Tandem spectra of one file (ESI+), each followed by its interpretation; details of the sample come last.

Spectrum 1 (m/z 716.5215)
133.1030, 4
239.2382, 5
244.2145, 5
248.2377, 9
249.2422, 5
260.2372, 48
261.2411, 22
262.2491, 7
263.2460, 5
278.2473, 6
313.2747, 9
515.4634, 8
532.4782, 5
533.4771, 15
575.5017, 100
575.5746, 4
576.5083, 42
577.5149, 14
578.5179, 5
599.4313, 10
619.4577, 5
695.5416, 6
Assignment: Lipid: PE 34:2 (C39H74NO8P, [M+H]+). Retention 9.6 min.
Annotated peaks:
239.2382: C16H31O+
248.2377: C17H30N+
260.2372: C18H30N+
278.2473: C18H32NO+
313.2747: C19H37O3+
515.4634: C38H59+
599.4313: C33H62NO6P+•

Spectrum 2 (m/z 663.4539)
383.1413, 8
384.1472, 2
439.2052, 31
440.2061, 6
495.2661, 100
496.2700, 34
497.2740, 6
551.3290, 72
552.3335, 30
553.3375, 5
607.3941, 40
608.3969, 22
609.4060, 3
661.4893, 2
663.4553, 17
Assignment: C42H63O4P, seen as [M+H]+. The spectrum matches Tris(2,4-di-tert-butylphenyl)phosphate, CC(C)(C)c1ccc(OP(=O)(Oc2ccc(C(C)(C)C)cc2C(C)(C)C)Oc2ccc(C(C)(C)C)cc2C(C)(C)C)c(C(C)(C)C)c1 (MSI level 2). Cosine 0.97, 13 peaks. Retention 11.8 min.
Annotated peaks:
383.1413: C22H24O4P+
439.2052: C26H32O4P+
495.2661: C30H40O4P+
551.3290: C34H48O4P+
607.3941: C38H56O4P+ (loss of C4H8)
663.4553: C42H64O4P+ precursor

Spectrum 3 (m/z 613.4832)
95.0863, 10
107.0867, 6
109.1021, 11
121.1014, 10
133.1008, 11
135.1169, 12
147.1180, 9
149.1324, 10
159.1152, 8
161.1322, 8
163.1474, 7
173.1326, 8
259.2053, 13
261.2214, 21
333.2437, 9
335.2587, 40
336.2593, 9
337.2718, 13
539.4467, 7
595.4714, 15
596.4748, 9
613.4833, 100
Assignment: C39H65O5+; most likely C39H64O5 as [M+H]+. No structure assigned. Retention 9.6 min.
Annotated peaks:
95.0863: C7H11+
109.1021: C8H13+
121.1014: C9H13+
133.1008: C10H13+
135.1169: C10H15+
147.1180: C11H15+
149.1324: C11H17+
161.1322: C12H17+
163.1474: C12H19+
173.1326: C13H17+
259.2053: C18H27O+
261.2214: C18H29O+
333.2437: C21H33O3+
335.2587: C21H35O3+
539.4467: C36H59O3+ (loss of C3H6O2)
595.4714: C39H63O4+ (loss of H2O)
613.4833: C39H65O5+ precursor

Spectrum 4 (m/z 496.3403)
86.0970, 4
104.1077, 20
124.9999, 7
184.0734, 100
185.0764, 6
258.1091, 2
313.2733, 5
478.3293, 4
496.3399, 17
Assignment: Lipid: LPC 16:0 (C24H50NO7P, [M+H]+). Retention 7.0 min.
Annotated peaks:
104.1077: C5H14NO+
124.9999: C2H6O4P+
184.0734: C5H15NO4P+
313.2733: C19H37O3+
496.3399: C24H51NO7P+ precursor

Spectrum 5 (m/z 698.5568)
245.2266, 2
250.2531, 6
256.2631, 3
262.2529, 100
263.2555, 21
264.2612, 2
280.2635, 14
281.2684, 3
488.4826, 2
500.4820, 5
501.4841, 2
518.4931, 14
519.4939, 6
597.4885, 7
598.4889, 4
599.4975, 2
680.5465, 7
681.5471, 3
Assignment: C40H76NO8+; most likely C40H75NO8 as [M+H]+. No structure assigned. Retention 10.2 min.
Annotated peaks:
250.2531: C17H32N+
262.2529: C18H32N+
280.2635: C18H34NO+
500.4820: C34H62NO+
518.4931: C34H64NO2+
597.4885: C39H65O4+
680.5465: C40H74NO7+ (loss of H2O)

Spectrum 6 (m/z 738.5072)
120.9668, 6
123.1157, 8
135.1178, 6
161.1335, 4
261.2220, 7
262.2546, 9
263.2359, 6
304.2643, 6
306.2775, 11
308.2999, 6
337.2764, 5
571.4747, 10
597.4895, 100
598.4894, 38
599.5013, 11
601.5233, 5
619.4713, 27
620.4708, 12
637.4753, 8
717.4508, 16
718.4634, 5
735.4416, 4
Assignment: phosphatidylethanolamine; PE 36:5; C41H72NO8P; [M+H]+. Retention 10.2 min.
Annotated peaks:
135.1178: C10H15+
161.1335: C12H17+
261.2220: C18H29O+
304.2643: C20H34NO+
571.4747: C37H63O4+
597.4895: C39H65O4+
619.4713: C34H68O7P+

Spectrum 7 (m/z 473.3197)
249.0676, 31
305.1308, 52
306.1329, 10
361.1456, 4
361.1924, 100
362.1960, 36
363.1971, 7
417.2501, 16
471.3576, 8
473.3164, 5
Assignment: C29H46O3P+; most likely C29H45O3P as [M+H]+. No structure assigned. Retention 9.8 min.
Possible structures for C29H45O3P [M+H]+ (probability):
0.25 CC(C)(C)c1ccc(OP(C)(=O)Oc2ccc(C(C)(C)C)cc2C(C)(C)C)c(C(C)(C)C)c1
0.14 bis(2,4-ditert-butylphenyl) methyl phosphite, COP(Oc1ccc(C(C)(C)C)cc1C(C)(C)C)Oc1ccc(C(C)(C)C)cc1C(C)(C)C
0.11 Cc1cc(C(C)(C)C)c(OP(O)Oc2ccc(C(C)(C)C)cc2C(C)(C)C)c(C(C)(C)C)c1
0.50 none of these
Annotated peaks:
249.0676: C13H14O3P+
305.1308: C17H22O3P+
361.1924: C21H30O3P+
473.3164: C29H46O3P+ precursor

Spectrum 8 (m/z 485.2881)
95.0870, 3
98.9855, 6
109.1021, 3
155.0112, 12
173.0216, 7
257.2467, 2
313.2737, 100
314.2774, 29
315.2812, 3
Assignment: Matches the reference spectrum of LPG 16:0: C22H45O9P, ion [M+H]+. Branching and the place of the chain on the backbone are not determined. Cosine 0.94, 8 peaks. Retention 7.1 min.
Annotated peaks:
109.1021: C8H13+
155.0112: C3H8O5P+
173.0216: C3H10O6P+
313.2737: C19H37O3+

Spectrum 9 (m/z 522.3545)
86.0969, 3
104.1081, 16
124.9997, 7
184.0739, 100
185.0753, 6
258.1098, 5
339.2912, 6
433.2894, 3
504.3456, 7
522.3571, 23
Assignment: LPC 18:1, C26H52NO7P, [M+H]+; lysophosphatidylcholine by its class-specific fragments. Retention 7.2 min.
Annotated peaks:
124.9997: C2H6O4P+
184.0739: C5H15NO4P+
258.1098: C8H21NO6P+
504.3456: C26H51NO6P+ (loss of H2O)
522.3571: C26H53NO7P+ precursor

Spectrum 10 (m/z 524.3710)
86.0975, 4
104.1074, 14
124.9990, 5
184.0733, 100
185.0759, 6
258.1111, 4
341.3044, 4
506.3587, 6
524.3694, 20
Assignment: Level 3: LPC 18:0 | C26H54NO7P | [M+H]+. Retention 7.7 min.
Annotated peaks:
104.1074: C5H14NO+
184.0733: C5H15NO4P+
258.1111: C8H21NO6P+
341.3044: C21H41O3+
524.3694: C26H55NO7P+ precursor

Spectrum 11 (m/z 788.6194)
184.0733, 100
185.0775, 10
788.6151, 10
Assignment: Level 3: PC 36:1 | C44H86NO8P | [M+H]+. Retention 8.4 min.
Annotated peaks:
184.0733: C5H15NO4P+
788.6151: C44H87NO8P+ precursor

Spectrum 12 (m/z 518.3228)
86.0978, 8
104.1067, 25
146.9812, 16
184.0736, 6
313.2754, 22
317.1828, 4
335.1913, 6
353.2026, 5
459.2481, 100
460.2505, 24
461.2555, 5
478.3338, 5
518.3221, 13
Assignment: Lipid LPC 16:0 (C24H50NO7P, [M+Na]+); chains and positions are not fixed. Retention 7.0 min.
Annotated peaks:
104.1067: C5H14NO+
146.9812: C2H5NaO4P+
459.2481: C21H41NaO7P+ (loss of C3H9N)
518.3221: C24H50NNaO7P+ precursor

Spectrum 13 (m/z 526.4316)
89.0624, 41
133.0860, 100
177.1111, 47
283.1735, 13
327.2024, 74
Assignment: C27H60NO8+; most likely C27H56O8 as [M+NH4]+. No structure assigned. Retention 8.1 min.
Possible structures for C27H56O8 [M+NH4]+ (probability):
0.19 CCCCCCCCCCCCCOCCOCCOCCOCCOCCOCCOCCO
0.10 CCCCCCCCCCCC(C)OCCOCCOCCOCCOCCOCCOCCO (in silico)
0.71 none of these
Annotated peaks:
327.2024: C14H31O8+

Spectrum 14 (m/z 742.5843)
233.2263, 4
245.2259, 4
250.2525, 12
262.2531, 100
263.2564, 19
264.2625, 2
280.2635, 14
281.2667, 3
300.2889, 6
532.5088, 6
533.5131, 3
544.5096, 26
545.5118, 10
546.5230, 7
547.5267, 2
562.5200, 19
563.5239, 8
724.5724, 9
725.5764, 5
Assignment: C42H80NO9+; most likely C42H79NO9 as [M+H]+. No structure assigned. Retention 10.5 min.
Annotated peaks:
233.2263: C17H29+
250.2525: C17H32N+
262.2531: C18H32N+
280.2635: C18H34NO+
300.2889: C18H38NO2+
532.5088: C35H66NO2+
544.5096: C36H66NO2+
546.5230: C36H68NO2+
562.5200: C36H68NO3+
724.5724: C42H78NO8+ (loss of H2O)

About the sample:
Source given for the study: food metagenome
MS platform: maXis
Preparation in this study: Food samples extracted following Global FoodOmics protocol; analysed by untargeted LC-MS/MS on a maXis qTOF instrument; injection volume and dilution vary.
Material: Silver Needles
Method: dilution 5x
Study: GFOP - subsets - Qemistree
Repository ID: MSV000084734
